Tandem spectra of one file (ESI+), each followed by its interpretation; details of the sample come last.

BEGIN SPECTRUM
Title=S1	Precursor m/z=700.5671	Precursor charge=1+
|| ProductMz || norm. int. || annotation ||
|| 82.064 || 5 || C5H8N+ ||
|| 252.270 || 10 ||  ||
|| 253.272 || 5 ||  ||
|| 256.267 || 5 ||  ||
|| 264.267 || 100 || C18H34N+ ||
|| 265.273 || 35 ||  ||
|| 266.272 || 5 ||  ||
|| 282.241 || 4 || C17H32NO2+ ||
|| 282.278 || 7 || C18H36NO+ ||
|| 283.283 || 6 ||  ||
|| 444.330 || 4 || C24H46NO6+ ||
|| 490.493 || 8 ||  ||
|| 502.492 || 9 ||  ||
|| 520.505 || 11 || C34H66NO2+ loss of C6H12O6 ||
|| 521.501 || 7 ||  ||
|| 569.389 || 4 ||  ||
|| 682.562 || 6 || C40H76NO7+ loss of H2O ||
|| 683.549 || 5 ||  ||
END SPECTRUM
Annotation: Head-group and chain ions give hexosylceramide: HexCer 18:1;O2/16:0, C40H77NO8, [M+H]+. Observed at 633 s.

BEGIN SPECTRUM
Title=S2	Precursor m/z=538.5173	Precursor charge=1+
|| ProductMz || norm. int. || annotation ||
|| 252.268 || 9 || C17H34N+ ||
|| 253.269 || 4 ||  ||
|| 264.267 || 100 || C18H34N+ ||
|| 265.270 || 21 ||  ||
|| 282.276 || 19 ||  ||
END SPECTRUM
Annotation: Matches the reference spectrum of Cer 18:1;O2/16:0: C34H67NO3, ion [M+H]+. Double-bond positions are not determined. Belongs to ceramide. Observed at 718 s.

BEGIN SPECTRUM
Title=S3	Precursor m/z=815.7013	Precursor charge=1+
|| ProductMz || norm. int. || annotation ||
|| 164.006 || 6 ||  ||
|| 184.072 || 100 || C5H15NO4P+ ||
|| 185.079 || 10 ||  ||
|| 205.154 || 4 || C9H21N2O3+ ||
|| 298.093 || 5 ||  ||
|| 341.307 || 7 ||  ||
|| 350.015 || 4 ||  ||
|| 505.229 || 4 ||  ||
|| 627.544 || 10 || C38H76O4P+ loss of C9H20N2O2 ||
|| 751.028 || 5 ||  ||
END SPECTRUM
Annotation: Level 3: SM 42:1;O2 | C47H95N2O6P | [M+H]+. Only the total of carbons and double bonds is known. Observed at 649 s.

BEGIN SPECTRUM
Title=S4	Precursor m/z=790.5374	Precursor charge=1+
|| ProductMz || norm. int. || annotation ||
|| 95.080 || 5 ||  ||
|| 184.043 || 10 ||  ||
|| 184.074 || 100 || C5H15NO4P+ ||
|| 185.074 || 15 ||  ||
|| 186.082 || 9 ||  ||
|| 649.532 || 5 ||  ||
|| 651.519 || 4 ||  ||
|| 651.551 || 4 ||  ||
END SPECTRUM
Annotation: The ion is C45H77NO8P+. Likely class: Glycerophospholipids. Confidence 1.00. Observed at 572 s.

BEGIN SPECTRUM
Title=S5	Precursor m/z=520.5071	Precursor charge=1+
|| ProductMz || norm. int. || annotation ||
|| 252.264 || 10 ||  ||
|| 264.268 || 100 || C18H34N+ ||
|| 265.270 || 16 ||  ||
|| 282.278 || 12 || C18H36NO+ ||
END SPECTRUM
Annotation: The ion is C34H66NO2+. Likely class: Sphingolipids. Confidence 1.00. Observed at 722 s.

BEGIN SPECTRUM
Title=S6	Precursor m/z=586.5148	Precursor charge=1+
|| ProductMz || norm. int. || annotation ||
|| 127.097 || 4 ||  ||
|| 252.268 || 16 || C17H34N+ ||
|| 256.259 || 5 ||  ||
|| 264.268 || 100 || C18H34N+ ||
|| 265.271 || 34 ||  ||
|| 266.271 || 7 ||  ||
|| 282.279 || 20 || C18H36NO+ ||
|| 283.277 || 11 ||  ||
|| 520.519 || 5 ||  ||
|| 521.518 || 6 ||  ||
END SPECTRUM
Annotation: Likely formula C38H67NO3 ([M+H]+, ion C38H68NO3+). Likely class: Sphingolipids. Confidence 0.99. Observed at 726 s.

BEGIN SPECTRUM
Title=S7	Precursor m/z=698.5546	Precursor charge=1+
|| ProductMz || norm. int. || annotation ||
|| 107.090 || 5 ||  ||
|| 121.103 || 5 ||  ||
|| 219.215 || 5 ||  ||
|| 252.266 || 40 ||  ||
|| 254.217 || 5 ||  ||
|| 264.222 || 5 ||  ||
|| 264.268 || 100 || C18H34N+ ||
|| 265.271 || 23 ||  ||
|| 272.256 || 8 || C16H34NO2+ ||
|| 282.274 || 8 ||  ||
|| 506.480 || 15 || C37H62+• ||
|| 518.458 || 6 ||  ||
|| 518.494 || 19 ||  ||
|| 520.508 || 7 || C34H66NO2+ loss of C6H10O6 ||
END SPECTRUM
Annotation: hexosylceramide; HexCer 18:1;O2/16:1; C40H75NO8; [M+H]+. Observed at 620 s.

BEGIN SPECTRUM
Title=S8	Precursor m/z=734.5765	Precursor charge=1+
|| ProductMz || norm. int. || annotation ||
|| 184.072 || 26 || C9H12O4+• ||
|| 252.268 || 5 || C17H34N+ ||
|| 264.268 || 29 || C18H34N+ ||
|| 265.255 || 14 ||  ||
|| 272.256 || 17 || C16H34NO2+ ||
|| 282.277 || 88 || C18H36NO+ ||
|| 283.279 || 16 ||  ||
|| 300.289 || 38 || C18H38NO2+ ||
|| 314.268 || 9 || C18H36NO3+ ||
|| 318.299 || 9 || C18H40NO3+ ||
|| 536.505 || 21 ||  ||
|| 537.505 || 8 ||  ||
|| 554.514 || 100 || C34H68NO4+ loss of C6H12O6 ||
|| 555.518 || 37 ||  ||
|| 556.524 || 6 ||  ||
|| 572.522 || 31 || C34H70NO5+ loss of C6H10O5 ||
|| 573.529 || 11 ||  ||
END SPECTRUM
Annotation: Likely formula C40H79NO10 ([M+H]+, ion C40H80NO10+). Likely class: Sphingolipids. Confidence 0.96. Observed at 592 s.

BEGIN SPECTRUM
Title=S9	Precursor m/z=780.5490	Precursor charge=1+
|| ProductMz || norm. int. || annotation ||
|| 86.095 || 4 ||  ||
|| 104.111 || 5 ||  ||
|| 146.988 || 14 ||  ||
|| 184.073 || 100 || C5H15NO4P+ ||
|| 185.079 || 8 ||  ||
|| 190.903 || 5 ||  ||
|| 291.920 || 4 ||  ||
|| 437.191 || 6 ||  ||
|| 524.285 || 4 ||  ||
|| 721.492 || 5 ||  ||
|| 722.500 || 5 ||  ||
|| 763.488 || 5 ||  ||
|| 780.557 || 12 || C44H79NO8P+ (precursor) ||
END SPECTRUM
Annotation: Level 3: PC 36:5 | C44H78NO8P | [M+H]+. Observed at 784 s.

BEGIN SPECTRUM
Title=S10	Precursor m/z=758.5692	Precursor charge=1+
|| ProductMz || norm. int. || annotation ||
|| 184.043 || 6 ||  ||
|| 184.075 || 100 || C12H10NO+ ||
|| 463.257 || 5 ||  ||
|| 560.499 || 25 ||  ||
|| 561.506 || 11 ||  ||
|| 564.103 || 6 ||  ||
END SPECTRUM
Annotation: Lipid PC 34:2 (C42H80NO8P, [M+H]+); chains and positions are not fixed. Confidence 1.00. Observed at 719 s.

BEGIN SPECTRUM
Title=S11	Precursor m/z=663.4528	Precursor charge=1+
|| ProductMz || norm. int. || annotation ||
|| 383.154 || 7 ||  ||
|| 439.202 || 28 || C26H32O4P+ ||
|| 495.266 || 100 || C30H40O4P+ loss of C12H24 ||
|| 496.218 || 12 ||  ||
|| 496.271 || 35 ||  ||
|| 497.271 || 6 ||  ||
|| 551.329 || 57 || C34H48O4P+ loss of C8H16 ||
|| 552.335 || 11 ||  ||
|| 553.339 || 7 || C34H50O4P+ loss of C8H14 ||
|| 607.388 || 27 || C38H56O4P+ loss of C4H8 ||
|| 608.395 || 10 ||  ||
END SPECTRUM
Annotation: Neutral formula C42H63O4P ([M+H]+); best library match Tris(2,4-di-tert-butylphenyl)phosphate, SMILES CC(C)(C)c1ccc(OP(=O)(Oc2ccc(C(C)(C)C)cc2C(C)(C)C)Oc2ccc(C(C)(C)C)cc2C(C)(C)C)c(C(C)(C)C)c1. Class: Organic acids and derivatives / Organic phosphoric acids and derivatives. Observed at 707 s.

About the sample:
Source: Mus musculus
MS platform: maXis
This injection: health: healthy; material: gall bladder; extract: methanol-water (7:3); treatment: vehicle gavage; method: C18 reverse phase, ESI positive, maXis Impact HD; background: antibiotic treated (ampicillin, vancomycin, neomycin, metronidazole)
Data set: Antibiotic Mice All Tissue
Tags: Antibiotics, Bile Acids, Mice tissue
